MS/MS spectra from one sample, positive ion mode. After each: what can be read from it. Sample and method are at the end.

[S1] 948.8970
main peaks (>25%): 95.086 [C7H11+] 675.627 81.071 [C6H9+] 71.086 [C5H11+] 677.644 [C44H85O4+] 649.610 69.071 [C5H9+] 67.055 [C5H7+] 109.102 [C8H13+] 97.102 [C7H13+] 83.086 [C6H11+] 577.523 [C37H69O4+] 88.113 85.102 [C6H13+] 91.933 549.486 123.117 [C9H15+] 661.608 647.599 [C42H79O4+]
other peaks (<25%): 135.117 [C10H15+] 93.070 [C7H9+] 689.644 [C45H85O4+] 121.102 [C9H13+] 650.614 111.117 [C8H15+] 91.927 593.543 676.639
Best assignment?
The ion is C60H118NO6+. RT 1066 s.

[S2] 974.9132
main peaks (>25%): 95.086 [C7H11+] 675.628 [C44H83O4+] 81.071 [C6H9+] 69.071 [C5H9+] 109.102 [C8H13+] 83.086 [C6H11+] 97.102 [C7H13+] 71.086 [C5H11+] 88.113 703.656 121.102 [C9H13+] 603.531 677.645 [C44H85O4+] 575.502 85.102 [C6H13+]
other peaks (<25%): 701.640 676.621 673.615 [C44H81O4+] 102.128 604.539 93.070 [C7H9+] 79.055 [C6H7+] 689.635 555.280 674.616 [C43H80NO4+] 135.117 [C10H15+] 974.911 [C62H120NO6+ precursor] 226.951
Identity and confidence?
The ion is C62H120NO6+. RT 1067 s.

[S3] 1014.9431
main peaks (>25%): 659.599 [C43H79O4+] 715.662 [C47H87O4+] 95.086 [C7H11+] 88.113 81.071 [C6H9+] 687.630 [C45H83O4+] 660.600 83.086 [C6H11+]
other peaks (<25%): 97.102 [C7H13+] 109.102 [C8H13+] 121.102 [C9H13+] 716.662 [C46H86NO4+] 135.117 [C10H15+] 93.071 [C7H9+] 111.118 [C8H15+] 149.133 [C11H17+] 123.117 [C9H15+] 79.055 [C6H7+] 1014.947 [C65H124NO6+ precursor] 631.563 321.316 [C22H41O+] 107.086 [C8H11+] 71.086 [C5H11+] 688.627 [C44H82NO4+] 102.128 85.102 [C6H13+] 265.253 603.536
Which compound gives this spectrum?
The ion is C65H124NO6+. RT 1068 s.

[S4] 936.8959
main peaks (>25%): 635.599 [C41H79O4+] 607.567 [C39H75O4+] 71.086 [C5H11+] 95.086 [C7H11+] 85.102 [C6H13+] 636.603 81.071 [C6H9+]
other peaks (<25%): 109.102 [C8H13+] 83.086 [C6H11+] 663.630 [C43H83O4+] 67.055 [C5H7+] 608.571 97.102 [C7H13+] 111.117 [C8H15+] 123.117 [C9H15+] 69.071 [C5H9+] 664.629 [C42H82NO4+] 579.535 [C37H71O4+] 677.642 88.113 [C5H14N+] 102.128 [C6H16N+] 91.934 267.268 551.507 691.657 91.928 125.133 936.885
What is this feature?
[M+NH4]+ of TG 56:0, C59H114O6 (rule-based lipid annotation). Only the total of carbons and double bonds is known. RT 1071 s.

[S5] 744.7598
main peaks (>25%): 97.102 [C7H13+] 69.071 [C5H9+] 83.086 [C6H11+] 57.071 [C4H9+] 71.087 [C5H11+] 111.117 [C8H15+] 85.102 [C6H13+] 125.133 [C9H17+] 81.071 [C6H9+] 55.055 [C4H7+]
other peaks (<25%): 95.086 [C7H11+] 67.055 [C5H7+] 184.074 727.729 200.952 91.934 73.029 [C3H5O2+] 91.928 109.102 [C8H13+] 447.494 [C32H63+] 64.978 123.117 [C9H15+] 89.060 628.234 70.074 478.872 59.061 99.118
Annotation?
Ion formula probably C50H98NO2+. RT 1072 s.

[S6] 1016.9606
main peaks (>25%): 661.613 [C43H81O4+] 88.113 95.086 [C7H11+] 81.071 [C6H9+] 715.663 [C47H87O4+] 83.086 [C6H11+] 91.931 717.676 [C47H89O4+] 97.102 [C7H13+] 662.620 109.102 [C8H13+] 71.086 [C5H11+]
other peaks (<25%): 633.580 [C41H77O4+] 121.101 [C9H13+] 85.102 [C6H13+] 689.650 [C45H85O4+] 1016.959 [C65H126NO6+ precursor] 135.117 [C10H15+] 743.691 [C49H91O4+] 718.674 [C46H88NO4+] 123.117 [C9H15+] 102.128 158.964 716.663 [C46H86NO4+] 111.118 [C8H15+] 79.055 [C6H7+] 631.562 603.539 [C39H71O4+]
Which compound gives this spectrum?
The ion is C65H126NO6+. RT 1085 s.

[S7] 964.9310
main peaks (>25%): 663.629 [C43H83O4+] 607.568 [C39H75O4+] 71.086 [C5H11+] 95.086 [C7H11+] 85.102 [C6H13+] 664.635 81.071 [C6H9+]
other peaks (<25%): 97.102 [C7H13+] 109.102 [C8H13+] 83.086 [C6H11+] 67.055 [C5H7+] 88.113 608.569 691.656 677.646 [C44H85O4+] 69.071 [C5H9+] 111.118 [C8H15+] 692.657 90.977 579.534 123.117 102.129 91.930 943.681 663.519 479.974 568.750 217.012
What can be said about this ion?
The ion is C61H122NO6+. Likely class: Glycerolipids. RT 1086 s.

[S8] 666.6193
main peaks (>25%): 369.353 [C27H45+] 102.128 147.117 [C11H15+] 370.356
other peaks (<25%): 91.933 109.102 [C8H13+] 90.977 81.071 [C6H9+] 135.117 [C10H15+] 64.978 95.086 [C7H11+] 161.132 [C12H17+] 175.148 [C13H19+] 83.086 [C6H11+] 203.182 [C15H23+] 123.117 [C9H15+] 89.041 72.016 59.061 84.085 58.991
What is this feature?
The ion is C45H80NO2+. RT 1091 s.

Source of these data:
Sample origin: Homo sapiens
Mass spectrometer: Q-Exactive
Preparation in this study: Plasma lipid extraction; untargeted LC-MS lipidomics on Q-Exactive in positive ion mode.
Method: positive mode LC-MS, Q-Exactive
Clinical group: normal control
Material: plasma
Study: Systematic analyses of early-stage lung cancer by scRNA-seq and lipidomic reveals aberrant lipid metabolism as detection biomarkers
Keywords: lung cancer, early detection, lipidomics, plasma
